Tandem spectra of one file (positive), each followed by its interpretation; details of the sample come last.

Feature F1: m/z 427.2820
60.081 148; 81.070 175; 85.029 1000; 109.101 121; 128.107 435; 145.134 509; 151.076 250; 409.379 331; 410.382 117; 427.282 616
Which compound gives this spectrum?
[M+Na]+ of C25H40O4: methyl (3alpha)-3-hydroxy-12-oxocholan-24-oate, COC(=O)CCC(C)C1CCC2C3CCC4CC(O)CCC4(C)C3CC(=O)C12C, or an isomer much like it. Class: Steroids and steroid derivatives. This ion alone may not settle the call. Confidence 0.90. Retention time: 5.5 min.
Peak formulas, by exact mass: 81.070 C6H9+; 85.029 C4H5O2+; 109.101 C8H13+; 151.076 C9H11O2+; 427.282 C25H40NaO4+ precursor

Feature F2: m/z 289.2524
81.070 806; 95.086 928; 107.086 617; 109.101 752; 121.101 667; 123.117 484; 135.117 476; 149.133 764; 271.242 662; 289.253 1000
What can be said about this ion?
Composition C20H33O+; not identified further. Confidence 1.00. Retention time: 5.5 min.
Peak formulas, by exact mass: 81.070 C6H9+; 95.086 C7H11+; 107.086 C8H11+; 109.101 C8H13+; 121.101 C9H13+; 123.117 C9H15+; 135.117 C10H15+; 149.133 C11H17+; 271.242 C20H31+; 289.253 C20H33O+ precursor

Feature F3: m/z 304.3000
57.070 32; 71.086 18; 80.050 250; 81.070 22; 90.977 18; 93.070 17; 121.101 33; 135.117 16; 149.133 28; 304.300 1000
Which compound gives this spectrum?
[M]+ of C21H38N: Cetylpyridinium, CCCCCCCCCCCCCCCC[n+]1ccccc1, or an isomer much like it. Class: Pyridines and derivatives. Confidence 0.92. Retention time: 5.5 min.
Chance of each structure for C21H38N [M]+: 92% Cetylpyridinium, CCCCCCCCCCCCCCCC[n+]1ccccc1; 8% something else
Peak formulas, by exact mass: 57.070 C4H9+; 71.086 C5H11+; 80.050 C5H6N+; 81.070 C6H9+; 93.070 C7H9+; 121.101 C9H13+; 135.117 C10H15+; 149.133 C11H17+; 304.300 C21H38N+ precursor

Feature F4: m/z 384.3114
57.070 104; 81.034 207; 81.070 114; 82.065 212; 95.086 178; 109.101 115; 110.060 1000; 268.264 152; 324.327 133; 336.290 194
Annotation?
Tentative composition C22H42NO4+. Confidence 0.83. Retention time: 5.6 min.
Peak formulas, by exact mass: 57.070 C4H9+; 81.034 C5H5O+; 81.070 C6H9+; 82.065 C5H8N+; 95.086 C7H11+; 109.101 C8H13+; 110.060 C6H8NO+; 268.264 C17H34NO+; 336.290 C21H38NO2+

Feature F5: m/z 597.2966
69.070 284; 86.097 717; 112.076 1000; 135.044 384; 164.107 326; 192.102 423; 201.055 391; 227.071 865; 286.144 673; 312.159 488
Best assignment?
C36H41N2O6+; most likely C36H40N2O6 as [M+H]+. No structure assigned. Class: Benzodioxoles. Confidence 0.98. Retention time: 5.6 min.
Peak formulas, by exact mass: 69.070 C5H9+; 86.097 C5H12N+; 112.076 C6H10NO+; 135.044 C8H7O2+; 164.107 C10H14NO+; 192.102 C11H14NO2+; 201.055 C12H9O3+; 227.071 C14H11O3+; 286.144 C17H20NO3+; 312.159 C19H22NO3+

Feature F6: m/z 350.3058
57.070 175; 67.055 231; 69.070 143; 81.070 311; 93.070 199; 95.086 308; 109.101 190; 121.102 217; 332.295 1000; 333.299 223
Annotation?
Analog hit: FA 16:1 | [M+H-H2O]+ | delta +113.0841 | +C6H11NO. Ion formula C22H40NO2+. The formula is firmer than the structure. Retention time: 5.6 min.
Peak formulas, by exact mass: 57.070 C4H9+; 67.055 C5H7+; 69.070 C5H9+; 81.070 C6H9+; 93.070 C7H9+; 95.086 C7H11+; 109.101 C8H13+; 121.102 C9H13+; 332.295 C22H38NO+

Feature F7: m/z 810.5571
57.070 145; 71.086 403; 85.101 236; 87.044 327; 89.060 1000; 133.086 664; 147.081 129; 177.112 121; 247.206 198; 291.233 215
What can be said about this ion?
C41H80NO14+; most likely C41H76O14 as [M+NH4]+. No structure assigned. Class: Phenol ethers. Confidence 0.92. Retention time: 5.7 min.
Chance of each structure for C41H76O14 [M+NH4]+: 46% CCCCCCCCCc1ccc(OCCOCCOCCOCCOCCOCCOCCOCCOCCOCCOCCOCCOCCO)cc1; 7% CCCCCCC(C)(C)c1ccc(OCCOCCOCCOCCOCCOCCOCCOCCOCCOCCOCCOCCOCCO)cc1; 5% CCC(C)CCC(CC)c1ccc(OCCOCCOCCOCCOCCOCCOCCOCCOCCOCCOCCOCCOCCO)cc1; 4% CCCCCC(C)(CC)c1ccc(OCCOCCOCCOCCOCCOCCOCCOCCOCCOCCOCCOCCOCCO)cc1; 38% something else
Peak formulas, by exact mass: 57.070 C4H9+; 71.086 C5H11+; 85.101 C6H13+; 87.044 C4H7O2+; 89.060 C4H9O2+; 133.086 C6H13O3+; 147.081 C10H11O+; 177.112 C8H17O4+; 247.206 C17H27O+; 291.233 C19H31O2+

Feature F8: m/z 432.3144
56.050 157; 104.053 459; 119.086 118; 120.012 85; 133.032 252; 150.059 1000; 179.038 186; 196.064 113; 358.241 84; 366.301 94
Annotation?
C23H46NO4S+; most likely C23H45NO4S as [M+H]+. No structure assigned. Class: Carboxylic acids and derivatives. Confidence 0.98. Retention time: 5.7 min.
Peak formulas, by exact mass: 56.050 C3H6N+; 104.053 C4H10NS+; 119.086 C9H11+; 120.012 C3H6NO2S+; 133.032 C5H9O2S+; 150.059 C5H12NO2S+; 179.038 C6H11O4S+; 196.064 C6H14NO4S+; 358.241 C19H36NO3S+; 366.301 C22H40NO3+

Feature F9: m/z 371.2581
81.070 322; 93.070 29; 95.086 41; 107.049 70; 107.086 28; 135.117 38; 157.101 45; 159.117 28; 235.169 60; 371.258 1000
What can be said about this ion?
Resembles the [M+H]+ spectrum of 7-Keto-dehydroepiandrosterone (CC12CCC3C(C(=O)C=C4CC(O)CCC43C)C1CCC2=O, m/z 303.1955); the precursor differs by +C5H8. So [M+H]+ of C24H34O3. Treat the relationship as a lead only. Retention time: 5.7 min.
Peak formulas, by exact mass: 81.070 C6H9+; 93.070 C7H9+; 95.086 C7H11+; 107.049 C7H7O+; 107.086 C8H11+; 135.117 C10H15+; 157.101 C12H13+; 159.117 C12H15+; 371.258 C24H35O3+ precursor

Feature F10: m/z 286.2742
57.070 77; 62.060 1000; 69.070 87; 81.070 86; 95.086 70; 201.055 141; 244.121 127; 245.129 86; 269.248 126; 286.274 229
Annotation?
Fragments are those of a N-acylethanolamine. Mass fits NAE 15:0, C17H35NO2, as [M+H]+. Branching and the place of the chain on the backbone are not determined. Retention time: 5.8 min.
Peak formulas, by exact mass: 57.070 C4H9+; 62.060 C2H8NO+; 69.070 C5H9+; 81.070 C6H9+; 95.086 C7H11+; 269.248 C17H33O2+; 286.274 C17H36NO2+ precursor

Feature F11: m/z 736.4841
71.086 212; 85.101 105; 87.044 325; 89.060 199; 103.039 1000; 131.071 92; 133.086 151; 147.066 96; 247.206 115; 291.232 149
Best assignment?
C37H70NO13+; most likely C37H66O13 as [M+NH4]+. No structure assigned. Class: Phenol ethers. Confidence 0.99. Retention time: 5.8 min.
Chance of each structure for C37H66O13 [M+NH4]+: 45% CCCCCCCCCc1ccc(OCCOCCOCCOCCOCCOCCOCCOCCOCCOCCOCC(=O)O)cc1; 7% CCC(C)CCC(CC)c1ccc(OCCOCCOCCOCCOCCOCCOCCOCCOCCOCCOCC(=O)O)cc1; 48% something else
Peak formulas, by exact mass: 71.086 C5H11+; 85.101 C6H13+; 87.044 C4H7O2+; 89.060 C4H9O2+; 103.039 C4H7O3+; 131.071 C6H11O3+; 133.086 C6H13O3+; 147.066 C6H11O4+; 247.206 C17H27O+; 291.232 C19H31O2+

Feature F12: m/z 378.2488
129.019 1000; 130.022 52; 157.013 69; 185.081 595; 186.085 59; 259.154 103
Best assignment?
C18H32O7, seen as [M+NH4]+. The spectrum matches Tributyl citrate, CCCCOC(=O)CC(O)(CC(=O)OCCCC)C(=O)OCCCC (MSI level 2). Belongs to Carboxylic acids and derivatives. Retention time: 5.8 min.
Peak formulas, by exact mass: 129.019 C5H5O4+; 157.013 C6H5O5+; 185.081 C9H13O4+; 259.154 C13H23O5+

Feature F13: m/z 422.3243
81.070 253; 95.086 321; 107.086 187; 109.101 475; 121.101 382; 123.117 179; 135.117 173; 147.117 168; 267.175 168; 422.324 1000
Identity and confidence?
C23H45NNaO4+; most likely C23H45NO4 as [M+Na]+. No structure assigned. Class: Carboxylic acids and derivatives. This ion alone may not settle the call. Confidence 0.92. Retention time: 5.8 min.
Peak formulas, by exact mass: 81.070 C6H9+; 95.086 C7H11+; 107.086 C8H11+; 109.101 C8H13+; 121.101 C9H13+; 123.117 C9H15+; 135.117 C10H15+; 147.117 C11H15+; 422.324 C23H45NNaO4+ precursor

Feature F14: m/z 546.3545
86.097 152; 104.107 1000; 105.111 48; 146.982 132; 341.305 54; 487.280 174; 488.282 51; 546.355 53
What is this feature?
[M+Na]+ of LPC 18:0, C26H54NO7P; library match, given at the level the spectrum supports. Branching and the place of the chain on the backbone are not determined. Belongs to lysophosphatidylcholine. Retention time: 5.8 min.
Peak formulas, by exact mass: 86.097 C5H12N+; 104.107 C5H14NO+; 146.982 C2H5NaO4P+; 341.305 C21H41O3+; 487.280 C23H45NaO7P+; 546.355 C26H54NNaO7P+ precursor

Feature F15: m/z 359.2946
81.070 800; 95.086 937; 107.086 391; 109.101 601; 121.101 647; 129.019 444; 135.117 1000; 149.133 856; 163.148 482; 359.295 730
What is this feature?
Composition C24H39O2+; not identified further. Class: Steroids and steroid derivatives. Confidence 1.00. Retention time: 5.8 min.
Peak formulas, by exact mass: 81.070 C6H9+; 95.086 C7H11+; 107.086 C8H11+; 109.101 C8H13+; 121.101 C9H13+; 135.117 C10H15+; 149.133 C11H17+; 163.148 C12H19+; 359.295 C24H39O2+ precursor

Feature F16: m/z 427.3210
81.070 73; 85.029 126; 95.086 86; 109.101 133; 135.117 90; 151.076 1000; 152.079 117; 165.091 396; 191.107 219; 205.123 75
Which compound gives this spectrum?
Composition C28H43O3+; not identified further. Class: Prenol lipids. Confidence 1.00. Retention time: 5.8 min.
Chance of each structure for C28H42O3 [M+H]+: 13% 13'-Hydroxy-gamma-tocotrienol, CC(=CCCC(C)=CCCC(C)=CCCC1(C)CCc2cc(O)c(C)c(C)c2O1)CO; 3% CC(=CCCC1(C)CCc2cc(O)c(C)c(C)c2O1)CCC=C(C)CCC(=O)C(C)C (in silico); 84% something else
Peak formulas, by exact mass: 81.070 C6H9+; 85.029 C4H5O2+; 95.086 C7H11+; 109.101 C8H13+; 135.117 C10H15+; 151.076 C9H11O2+; 165.091 C10H13O2+; 191.107 C12H15O2+; 205.123 C13H17O2+

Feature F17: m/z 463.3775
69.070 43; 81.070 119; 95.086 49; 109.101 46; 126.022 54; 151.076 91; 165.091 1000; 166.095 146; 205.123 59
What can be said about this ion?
C29H51O4+; most likely C29H50O4 as [M+H]+. No structure assigned. Class: Prenol lipids. Confidence 0.93. Retention time: 6.0 min.
Chance of each structure for C29H50O4 [M+H]+: 18% Cc1c(C)c2c(c(C)c1O)CCC(C)(CCCC(C)CCCC(C)(O)CCCC(C)(C)O)O2; 5% Cc1c(C)c2c(c(C)c1O)CCC(C)(CCCC(C)CC(O)CC(C)CCCC(C)(C)O)O2; 5% CC1=C(C)C(=O)C(CCC(C)(O)CCCC(C)CCCC(C)CCCC(C)CO)=C(C)C1=O; 72% something else
Peak formulas, by exact mass: 69.070 C5H9+; 81.070 C6H9+; 95.086 C7H11+; 109.101 C8H13+; 151.076 C9H11O2+; 165.091 C10H13O2+; 205.123 C13H17O2+

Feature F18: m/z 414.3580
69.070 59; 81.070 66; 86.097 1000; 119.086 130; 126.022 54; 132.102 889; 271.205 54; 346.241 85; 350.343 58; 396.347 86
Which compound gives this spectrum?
Composition C24H48NO4+; not identified further. Class: Carboxylic acids and derivatives. Confidence 1.00. Retention time: 6.0 min.
Peak formulas, by exact mass: 69.070 C5H9+; 81.070 C6H9+; 86.097 C5H12N+; 119.086 C9H11+; 132.102 C6H14NO2+; 350.343 C23H44NO+; 396.347 C24H46NO3+

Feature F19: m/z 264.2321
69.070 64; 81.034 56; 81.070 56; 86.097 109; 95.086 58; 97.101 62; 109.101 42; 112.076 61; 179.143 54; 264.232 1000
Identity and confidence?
Composition C17H30NO+; not identified further. Confidence 0.95. Retention time: 6.1 min.
Peak formulas, by exact mass: 69.070 C5H9+; 81.034 C5H5O+; 81.070 C6H9+; 86.097 C5H12N+; 95.086 C7H11+; 97.101 C7H13+; 109.101 C8H13+; 112.076 C6H10NO+; 179.143 C12H19O+; 264.232 C17H30NO+ precursor

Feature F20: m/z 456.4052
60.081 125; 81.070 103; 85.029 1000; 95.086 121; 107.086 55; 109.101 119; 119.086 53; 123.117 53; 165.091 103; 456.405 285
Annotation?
acylcarnitine; CAR 20:0; C27H53NO4; [M+H]+. Branching and the place of the chain on the backbone are not determined. Retention time: 6.1 min.
Peak formulas, by exact mass: 60.081 C3H10N+; 81.070 C6H9+; 85.029 C4H5O2+; 95.086 C7H11+; 107.086 C8H11+; 109.101 C8H13+; 119.086 C9H11+; 123.117 C9H15+; 165.091 C10H13O2+; 456.405 C27H54NO4+ precursor

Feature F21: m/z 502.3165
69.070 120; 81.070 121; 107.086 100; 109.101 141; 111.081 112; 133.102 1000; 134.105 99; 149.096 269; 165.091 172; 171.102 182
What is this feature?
Composition C29H44NO6+; not identified further. Class: Benzene and substituted derivatives. Confidence 1.00. Retention time: 6.3 min.
Peak formulas, by exact mass: 69.070 C5H9+; 81.070 C6H9+; 107.086 C8H11+; 109.101 C8H13+; 111.081 C7H11O+; 133.102 C10H13+; 149.096 C10H13O+; 165.091 C10H13O2+; 171.102 C9H15O3+

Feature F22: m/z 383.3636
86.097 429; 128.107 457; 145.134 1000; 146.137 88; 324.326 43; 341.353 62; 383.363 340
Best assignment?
C23H47N2O2+; most likely C23H46N2O2 as [M+H]+. No structure assigned. Confidence 0.99. Retention time: 6.3 min.
Chance of each structure for C23H46N2O2 [M+H]+: 19% CCCCCCCCCCCCCCCC(=O)NCCCCCNC(C)=O (in silico); 81% something else
Peak formulas, by exact mass: 86.097 C5H12N+; 128.107 C7H14NO+; 145.134 C7H17N2O+; 324.326 C21H42NO+; 341.353 C21H45N2O+; 383.363 C23H47N2O2+ precursor

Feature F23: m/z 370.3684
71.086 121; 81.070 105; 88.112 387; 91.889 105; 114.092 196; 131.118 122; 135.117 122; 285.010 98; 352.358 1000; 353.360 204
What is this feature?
Composition C23H48NO2+; not identified further. Confidence 0.99. Retention time: 6.3 min.
Peak formulas, by exact mass: 71.086 C5H11+; 81.070 C6H9+; 88.112 C5H14N+; 114.092 C6H12NO+; 135.117 C10H15+; 352.358 C23H46NO+

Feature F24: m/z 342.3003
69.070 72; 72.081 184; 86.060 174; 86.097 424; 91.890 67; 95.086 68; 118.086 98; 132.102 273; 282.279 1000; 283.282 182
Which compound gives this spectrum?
C20H40NO3+; most likely C20H39NO3 as [M+H]+. No structure assigned. Confidence 0.92. Retention time: 6.4 min.
Peak formulas, by exact mass: 69.070 C5H9+; 72.081 C4H10N+; 86.060 C4H8NO+; 86.097 C5H12N+; 95.086 C7H11+; 118.086 C5H12NO2+; 132.102 C6H14NO2+; 282.279 C18H36NO+

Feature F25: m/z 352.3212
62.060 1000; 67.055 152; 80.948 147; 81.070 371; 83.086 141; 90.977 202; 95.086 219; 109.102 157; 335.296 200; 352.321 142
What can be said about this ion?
[M+H]+ of NAE 20:2, C22H41NO2 (rule-based lipid annotation). Retention time: 6.4 min.
Peak formulas, by exact mass: 62.060 C2H8NO+; 67.055 C5H7+; 81.070 C6H9+; 83.086 C6H11+; 95.086 C7H11+; 109.102 C8H13+; 335.296 C22H39O2+; 352.321 C22H42NO2+ precursor

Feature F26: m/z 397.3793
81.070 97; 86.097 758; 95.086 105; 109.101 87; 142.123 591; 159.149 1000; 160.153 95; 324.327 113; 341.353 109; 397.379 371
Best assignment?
C24H49N2O2+; most likely C24H48N2O2 as [M+H]+. No structure assigned. Confidence 0.93. Retention time: 6.5 min.
Chance of each structure for C24H48N2O2 [M+H]+: 13% CCCCCCCCCCCCCCCC(=O)NCCCCCNC(=O)CC (in silico); 87% something else
Peak formulas, by exact mass: 81.070 C6H9+; 86.097 C5H12N+; 95.086 C7H11+; 109.101 C8H13+; 142.123 C8H16NO+; 159.149 C8H19N2O+; 324.327 C21H42NO+; 341.353 C21H45N2O+; 397.379 C24H49N2O2+ precursor

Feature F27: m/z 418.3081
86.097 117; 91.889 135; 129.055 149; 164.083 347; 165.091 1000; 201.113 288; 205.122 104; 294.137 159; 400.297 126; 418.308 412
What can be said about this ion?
Composition C24H45KNO2+; not identified further. This ion alone may not settle the call. Confidence 0.91. Retention time: 6.5 min.
Peak formulas, by exact mass: 86.097 C5H12N+; 164.083 C8H15KN+; 165.091 C10H13O2+; 418.308 C24H45KNO2+ precursor

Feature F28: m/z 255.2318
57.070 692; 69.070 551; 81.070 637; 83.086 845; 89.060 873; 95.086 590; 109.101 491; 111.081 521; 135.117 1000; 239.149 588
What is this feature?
Composition C16H31O2+; not identified further. Confidence 1.00. Retention time: 6.5 min.
Peak formulas, by exact mass: 57.070 C4H9+; 69.070 C5H9+; 81.070 C6H9+; 83.086 C6H11+; 95.086 C7H11+; 109.101 C8H13+; 111.081 C7H11O+; 135.117 C10H15+

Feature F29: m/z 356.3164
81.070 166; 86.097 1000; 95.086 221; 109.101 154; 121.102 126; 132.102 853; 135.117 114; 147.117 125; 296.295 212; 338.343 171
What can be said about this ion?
C21H42NO3+; most likely C21H41NO3 as [M+H]+. No structure assigned. Class: Carboxylic acids and derivatives. Confidence 0.93. Retention time: 6.5 min.
Peak formulas, by exact mass: 81.070 C6H9+; 86.097 C5H12N+; 95.086 C7H11+; 109.101 C8H13+; 121.102 C9H13+; 132.102 C6H14NO2+; 135.117 C10H15+; 147.117 C11H15+; 296.295 C19H38NO+

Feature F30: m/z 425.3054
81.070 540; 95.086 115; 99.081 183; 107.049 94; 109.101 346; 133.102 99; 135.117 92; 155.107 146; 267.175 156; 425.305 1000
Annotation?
Composition C28H41O3+; not identified further. Class: Steroids and steroid derivatives. Confidence 1.00. Retention time: 6.6 min.
Peak formulas, by exact mass: 81.070 C6H9+; 95.086 C7H11+; 99.081 C6H11O+; 107.049 C7H7O+; 109.101 C8H13+; 133.102 C10H13+; 135.117 C10H15+; 155.107 C9H15O2+; 267.175 C19H23O+; 425.305 C28H41O3+ precursor

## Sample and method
Source: Homo sapiens
Acquired on: Q Exactive
Preparation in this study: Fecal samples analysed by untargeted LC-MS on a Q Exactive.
Clinical group: inflammatory bowel disease
Material: feces
Title: IBD Stool Samples Metabolomics
